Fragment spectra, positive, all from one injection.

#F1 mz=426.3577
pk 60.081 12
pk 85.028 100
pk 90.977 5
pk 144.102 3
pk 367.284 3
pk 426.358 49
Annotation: CAR 18:1, C25H47NO4, [M+H]+; acylcarnitine by its class-specific fragments. Retention 6.6 min.

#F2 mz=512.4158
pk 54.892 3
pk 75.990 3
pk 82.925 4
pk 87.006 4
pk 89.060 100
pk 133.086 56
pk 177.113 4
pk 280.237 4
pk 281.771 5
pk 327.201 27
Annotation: C26H58NO8+; most likely C26H54O8 as [M+NH4]+. No structure assigned. Class: Organooxygen compounds. Retention 6.8 min.
Chance of each structure for C26H54O8 [M+NH4]+: 0.30 Dodecylheptaglycol, CCCCCCCCCCCCOCCOCCOCCOCCOCCOCCOCCO | 0.05 CCCCCCCCCCC(C)OCCOCCOCCOCCOCCOCCOCCO (in silico) | 0.65 not listed

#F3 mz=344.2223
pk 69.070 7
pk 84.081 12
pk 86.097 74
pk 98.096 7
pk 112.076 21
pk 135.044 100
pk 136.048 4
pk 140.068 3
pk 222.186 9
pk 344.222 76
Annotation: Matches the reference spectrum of Piperolein B. Formula C21H29NO3, ion [M+H]+, structure O=C(CCCCCCC=Cc1ccc2c(c1)OCO2)N1CCCCC1. Class: Organoheterocyclic compounds > Benzodioxoles. Retention 6.6 min.

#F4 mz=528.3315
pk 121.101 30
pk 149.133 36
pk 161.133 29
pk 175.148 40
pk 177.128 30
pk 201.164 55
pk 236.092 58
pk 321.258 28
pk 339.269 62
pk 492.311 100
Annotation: C31H46NO6+; most likely C31H45NO6 as [M+H]+. No structure assigned. Class: Steroids and steroid derivatives. Retention 5.8 min.
Chance of each structure for C31H45NO6 [M+H]+: 0.15 CC(CCC(=O)Nc1ccc(O)c(C(=O)O)c1)C1CCC2C3CCC4CC(O)CCC4(C)C3CC(O)C12C (in silico) | 0.06 CC(CCC(=O)Nc1ccc(O)c(C(=O)O)c1)C1CCC2C3C(O)CC4CC(O)CCC4(C)C3CCC12C | 0.79 not listed

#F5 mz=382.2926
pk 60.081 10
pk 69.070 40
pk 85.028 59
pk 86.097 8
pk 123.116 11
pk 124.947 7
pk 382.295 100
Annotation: Composition C22H40NO4+; not identified further. Retention 5.3 min.

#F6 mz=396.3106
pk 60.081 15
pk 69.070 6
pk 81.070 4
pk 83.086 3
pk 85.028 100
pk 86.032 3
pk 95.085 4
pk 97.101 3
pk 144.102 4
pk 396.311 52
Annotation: Composition C23H42NO4+; not identified further. Class: Fatty Acyls. Retention 5.7 min.

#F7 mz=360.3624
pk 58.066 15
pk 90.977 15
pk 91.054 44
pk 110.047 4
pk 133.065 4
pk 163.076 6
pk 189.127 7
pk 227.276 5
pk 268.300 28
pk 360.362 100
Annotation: Peaks explained: 268.300 C18H38N+, 91.054 C7H7+, 58.066 C3H8N+. [M]+ of C25H46N: Cetalkonium, CCCCCCCCCCCCCCCC[N+](C)(C)Cc1ccccc1, or an isomer much like it. Class: Benzene and substituted derivatives. Retention 7.2 min.
Chance of each structure for C25H46N [M]+: 0.93 Cetalkonium, CCCCCCCCCCCCCCCC[N+](C)(C)Cc1ccccc1 | 0.07 not listed

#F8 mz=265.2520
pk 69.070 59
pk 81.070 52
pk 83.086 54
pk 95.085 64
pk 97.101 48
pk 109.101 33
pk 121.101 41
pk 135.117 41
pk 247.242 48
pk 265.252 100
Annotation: Composition C18H33O+; not identified further. Class: Fatty Acyls. Retention 6.8 min.

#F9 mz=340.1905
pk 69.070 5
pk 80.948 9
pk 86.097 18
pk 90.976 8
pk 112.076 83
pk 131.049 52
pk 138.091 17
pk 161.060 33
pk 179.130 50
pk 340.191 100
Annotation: Composition C21H26NO3+; not identified further. Retention 6.3 min.

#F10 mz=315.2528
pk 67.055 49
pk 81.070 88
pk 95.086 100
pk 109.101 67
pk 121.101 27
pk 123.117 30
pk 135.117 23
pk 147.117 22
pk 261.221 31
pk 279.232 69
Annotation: Fragments: 95.086 C7H11+, 81.070 C6H9+. C18H35O4+; most likely C18H34O4 as [M+H]+. No structure assigned. Retention 5.3 min.
Chance of each structure for C18H34O4 [M+H]+: 0.10 18-hydroxy-(9,10)-epoxy-octadecanoate, O=C(O)CCCCCCCC1OC1CCCCCCCCO | 0.90 not listed

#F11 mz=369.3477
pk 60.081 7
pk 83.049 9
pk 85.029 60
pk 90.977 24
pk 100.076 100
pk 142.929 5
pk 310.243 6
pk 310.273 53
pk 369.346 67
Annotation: Fragment formulas: 100.076 C5H10NO+, 85.029 C4H5O2+. Composition C22H45N2O2+; not identified further. Retention 5.7 min.

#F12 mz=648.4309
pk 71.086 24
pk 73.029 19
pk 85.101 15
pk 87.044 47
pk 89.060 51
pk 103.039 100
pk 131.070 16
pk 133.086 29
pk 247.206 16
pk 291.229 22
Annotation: C33H62NO11+; most likely C33H58O11 as [M+NH4]+. No structure assigned. Class: Phenol ethers. Retention 6.7 min.
Chance of each structure for C33H58O11 [M+NH4]+: 0.11 CCCCCCCCCc1ccc(OCCOCCOCCOCCOCCOCCOCCOCCOCC(=O)O)cc1 (in silico) | 0.05 CCC(C)CCC(CC)c1ccc(OCCOCCOCCOCCOCCOCCOCCOCCOCC(=O)O)cc1 | 0.84 not listed

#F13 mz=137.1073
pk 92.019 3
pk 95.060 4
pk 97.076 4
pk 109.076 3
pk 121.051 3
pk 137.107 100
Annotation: C8H13N2+; most likely C8H12N2 as [M+H]+. No structure assigned. Retention 11.9 min.
Chance of each structure for C8H12N2 [M+H]+: 0.12 2-Methyl-3-propylpyrazine, CCCc1nccnc1C | 0.08 2-Methyl-5-propylpyrazine, CCCc1cnc(C)cn1 | 0.04 3,5-dimethyl-1-prop-2-enylpyrazole, C=CCn1nc(C)cc1C | 0.76 not listed

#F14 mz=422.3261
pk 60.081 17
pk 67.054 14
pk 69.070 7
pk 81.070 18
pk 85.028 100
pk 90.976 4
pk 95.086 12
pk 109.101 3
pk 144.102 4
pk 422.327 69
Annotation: Composition C25H44NO4+; not identified further. Class: Fatty Acyls. Retention 6.0 min.

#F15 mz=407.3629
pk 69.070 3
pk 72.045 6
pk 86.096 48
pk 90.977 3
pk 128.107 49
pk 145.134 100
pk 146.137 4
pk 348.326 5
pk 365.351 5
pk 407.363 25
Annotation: C25H47N2O2+; most likely C25H46N2O2 as [M+H]+. No structure assigned. Class: Carboximidic acids and derivatives. Retention 7.1 min.

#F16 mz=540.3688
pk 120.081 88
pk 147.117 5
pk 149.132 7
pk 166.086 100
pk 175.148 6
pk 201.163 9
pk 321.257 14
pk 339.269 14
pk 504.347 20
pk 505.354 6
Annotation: Phenylalanine conjugated chenodeoxycholic acid, C33H49NO5, [M+H]+, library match (level 2). SMILES O=C(CCC(C)C1CCC2C3C(O)CC4CC(O)CCC4(C)C3CCC12C)NC(Cc1ccccc1)C(=O)O Ambiguous: Phe-HDCA (CC(CCC(=O)NC(Cc1ccccc1)C(=O)O)C1CCC2C3CC(O)C4CC(O)CCC4(C)C3CCC12C) fits too. Retention 5.4 min.

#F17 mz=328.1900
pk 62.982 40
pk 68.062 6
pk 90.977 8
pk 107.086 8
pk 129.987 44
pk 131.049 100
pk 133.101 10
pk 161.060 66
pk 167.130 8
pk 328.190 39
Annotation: Fragment formulas: 161.060 C10H9O2+, 133.101 C10H13+, 131.049 C9H7O+, 107.086 C8H11+. Composition C20H26NO3+; not identified further. Retention 6.1 min.

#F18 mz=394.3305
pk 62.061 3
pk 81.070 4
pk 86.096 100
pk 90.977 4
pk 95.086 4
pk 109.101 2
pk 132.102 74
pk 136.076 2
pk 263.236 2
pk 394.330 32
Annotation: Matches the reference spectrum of FA 18:2 amide of leucine: C24H43NO3, ion [M+H]+. Class: N-acyl amide. Retention 6.6 min.

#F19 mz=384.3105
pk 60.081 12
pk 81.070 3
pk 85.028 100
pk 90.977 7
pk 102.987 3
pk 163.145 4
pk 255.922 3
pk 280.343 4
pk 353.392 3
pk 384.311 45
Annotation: Composition C22H42NO4+; not identified further. Class: Fatty Acyls. Retention 5.8 min.

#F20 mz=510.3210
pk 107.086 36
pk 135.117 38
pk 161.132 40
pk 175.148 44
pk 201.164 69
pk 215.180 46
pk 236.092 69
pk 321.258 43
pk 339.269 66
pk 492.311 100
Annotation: Ion formula probably C31H44NO5+. Retention 5.8 min.

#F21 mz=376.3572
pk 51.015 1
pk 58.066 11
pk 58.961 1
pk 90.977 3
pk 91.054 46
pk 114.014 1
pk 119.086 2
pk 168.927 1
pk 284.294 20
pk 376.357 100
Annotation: C25H46NO+; most likely C25H46NO as [M]+. No structure assigned. Class: Benzene and substituted derivatives. Retention 5.6 min.
Chance of each structure for C25H46NO [M]+: 0.18 C[N+](C)(CCCCCCCCCCCCCCCCO)Cc1ccccc1 (in silico) | 0.82 not listed

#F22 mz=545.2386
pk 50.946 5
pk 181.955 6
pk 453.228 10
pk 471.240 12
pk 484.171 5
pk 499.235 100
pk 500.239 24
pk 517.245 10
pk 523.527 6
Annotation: Main product ions: 517.245 C28H37O9+, 499.235 C28H35O8+, 471.240 C27H35O7+, 453.228 C27H33O6+. Best formula C29H36O10 as [M+H]+; not identified further. Retention 5.6 min.

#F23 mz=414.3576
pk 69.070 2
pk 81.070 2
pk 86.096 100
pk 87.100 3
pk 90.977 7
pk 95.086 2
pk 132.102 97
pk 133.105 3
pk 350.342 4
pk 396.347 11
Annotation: Composition C24H48NO4+; not identified further. Class: Carboxylic acids and derivatives. Retention 6.9 min.

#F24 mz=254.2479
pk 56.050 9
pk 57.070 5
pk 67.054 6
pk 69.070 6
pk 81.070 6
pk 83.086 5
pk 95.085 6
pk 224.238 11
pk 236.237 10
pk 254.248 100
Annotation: Composition C16H32NO+; not identified further. Retention 5.2 min.

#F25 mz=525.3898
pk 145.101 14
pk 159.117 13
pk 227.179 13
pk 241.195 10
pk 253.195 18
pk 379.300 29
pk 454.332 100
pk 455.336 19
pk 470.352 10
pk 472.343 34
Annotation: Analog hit: trihydroxycholestanoic acid | CC(CCCC(C)C1CCC2C3C(O)CC4CC(O)CCC4(C)C3CC(O)C12C)C(=O)O | [M+NH4]+ | delta +57.0215 | +C2H3NO. So [M+NH4]+ of C29H49NO6. Most simply a glycine residue added, position undetermined. The formula is firmer than the structure. Retention 5.2 min.

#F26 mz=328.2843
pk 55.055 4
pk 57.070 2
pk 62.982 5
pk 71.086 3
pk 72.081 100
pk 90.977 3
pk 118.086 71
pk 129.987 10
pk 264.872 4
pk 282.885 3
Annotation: Assigned ions: 118.086 C5H12NO2+, 72.081 C4H10N+, 55.055 C4H7+. C19H38NO3+; most likely C19H37NO3 as [M+H]+. No structure assigned. Class: Carboxylic acids and derivatives. Retention 7.1 min.

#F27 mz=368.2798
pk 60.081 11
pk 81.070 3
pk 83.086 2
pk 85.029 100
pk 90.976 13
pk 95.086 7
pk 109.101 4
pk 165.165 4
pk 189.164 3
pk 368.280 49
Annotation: Fragments: 95.086 C7H11+, 85.029 C4H5O2+, 60.081 C3H10N+. Composition C21H38NO4+; not identified further. Class: Fatty Acyls. Retention 5.4 min.

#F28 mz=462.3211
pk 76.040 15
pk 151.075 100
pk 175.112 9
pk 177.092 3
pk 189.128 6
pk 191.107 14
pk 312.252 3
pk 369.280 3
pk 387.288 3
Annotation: Composition C27H44NO5+; not identified further. Retention 6.5 min.

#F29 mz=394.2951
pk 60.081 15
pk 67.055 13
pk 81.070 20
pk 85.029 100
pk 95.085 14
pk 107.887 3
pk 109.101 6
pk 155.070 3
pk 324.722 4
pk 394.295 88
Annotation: Composition C23H40NO4+; not identified further. Class: Fatty Acyls. Retention 5.5 min.

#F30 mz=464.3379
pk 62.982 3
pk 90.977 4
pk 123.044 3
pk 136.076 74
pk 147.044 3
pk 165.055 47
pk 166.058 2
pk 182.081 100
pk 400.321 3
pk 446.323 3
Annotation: Fragment formulas: 182.081 C9H12NO3+, 165.055 C9H9O3+, 136.076 C8H10NO+. C27H46NO5+; most likely C27H45NO5 as [M+H]+. No structure assigned. Class: Carboxylic acids and derivatives. Retention 6.3 min.

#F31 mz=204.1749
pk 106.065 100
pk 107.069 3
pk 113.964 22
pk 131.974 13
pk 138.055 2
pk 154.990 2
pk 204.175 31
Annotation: Composition C14H22N+; not identified further. Retention 6.0 min.

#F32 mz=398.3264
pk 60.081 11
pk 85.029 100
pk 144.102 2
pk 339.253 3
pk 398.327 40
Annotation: Composition C23H44NO4+; not identified further. Class: Fatty Acyls. Retention 6.1 min.

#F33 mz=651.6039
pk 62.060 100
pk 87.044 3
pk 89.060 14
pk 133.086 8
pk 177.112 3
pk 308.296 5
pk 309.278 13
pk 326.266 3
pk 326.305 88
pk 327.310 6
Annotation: Composition C40H79N2O4+; not identified further. Class: Organonitrogen compounds. Retention 7.3 min.

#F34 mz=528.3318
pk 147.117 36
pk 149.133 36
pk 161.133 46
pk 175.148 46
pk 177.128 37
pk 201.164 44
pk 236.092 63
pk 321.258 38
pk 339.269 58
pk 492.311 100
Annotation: Fragments: 492.311 C31H42NO4+, 339.269 C24H35O+, 236.092 C12H14NO4+. C31H46NO6+; most likely C31H45NO6 as [M+H]+. No structure assigned. Class: Steroids and steroid derivatives. Retention 5.3 min.
Chance of each structure for C31H45NO6 [M+H]+: 0.15 CC(CCC(=O)Nc1ccc(O)c(C(=O)O)c1)C1CCC2C3CCC4CC(O)CCC4(C)C3CC(O)C12C (in silico) | 0.06 CC(CCC(=O)Nc1ccc(O)c(C(=O)O)c1)C1CCC2C3C(O)CC4CC(O)CCC4(C)C3CCC12C | 0.79 not listed

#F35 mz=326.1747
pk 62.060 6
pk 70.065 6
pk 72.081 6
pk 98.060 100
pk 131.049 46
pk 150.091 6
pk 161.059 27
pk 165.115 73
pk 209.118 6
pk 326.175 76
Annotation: Composition C20H24NO3+; not identified further. Retention 5.9 min.

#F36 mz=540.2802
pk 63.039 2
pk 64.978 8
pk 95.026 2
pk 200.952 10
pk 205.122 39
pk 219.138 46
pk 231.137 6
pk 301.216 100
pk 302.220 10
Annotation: C27H42NO10+; most likely C27H38O10 as [M+NH4]+. No structure assigned. Class: Prenol lipids. Retention 5.6 min.

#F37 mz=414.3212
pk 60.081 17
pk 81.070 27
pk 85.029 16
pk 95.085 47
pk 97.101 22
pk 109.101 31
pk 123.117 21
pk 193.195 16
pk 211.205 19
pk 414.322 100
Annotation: Composition C23H44NO5+; not identified further. Retention 5.6 min.

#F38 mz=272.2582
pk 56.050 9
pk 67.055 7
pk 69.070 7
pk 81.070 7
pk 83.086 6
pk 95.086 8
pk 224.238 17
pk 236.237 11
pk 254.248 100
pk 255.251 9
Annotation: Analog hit: SPB 17:1;O2 | [M+H]+ | delta -14.0157 | -CH2. Formula C16H33NO2, [M+H]+. Suggests one CH2 fewer (demethylated form or lower homolog). The formula is firmer than the structure. Retention 5.2 min.

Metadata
Species: Homo sapiens
Instrument: Q Exactive
Preparation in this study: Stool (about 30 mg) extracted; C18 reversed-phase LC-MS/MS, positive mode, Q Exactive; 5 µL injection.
Sample metadata: method: C18 reversed-phase, positive mode, Q Exactive; material: feces; clinical group: inflammatory bowel disease
Study: SEED - Hyperbaric
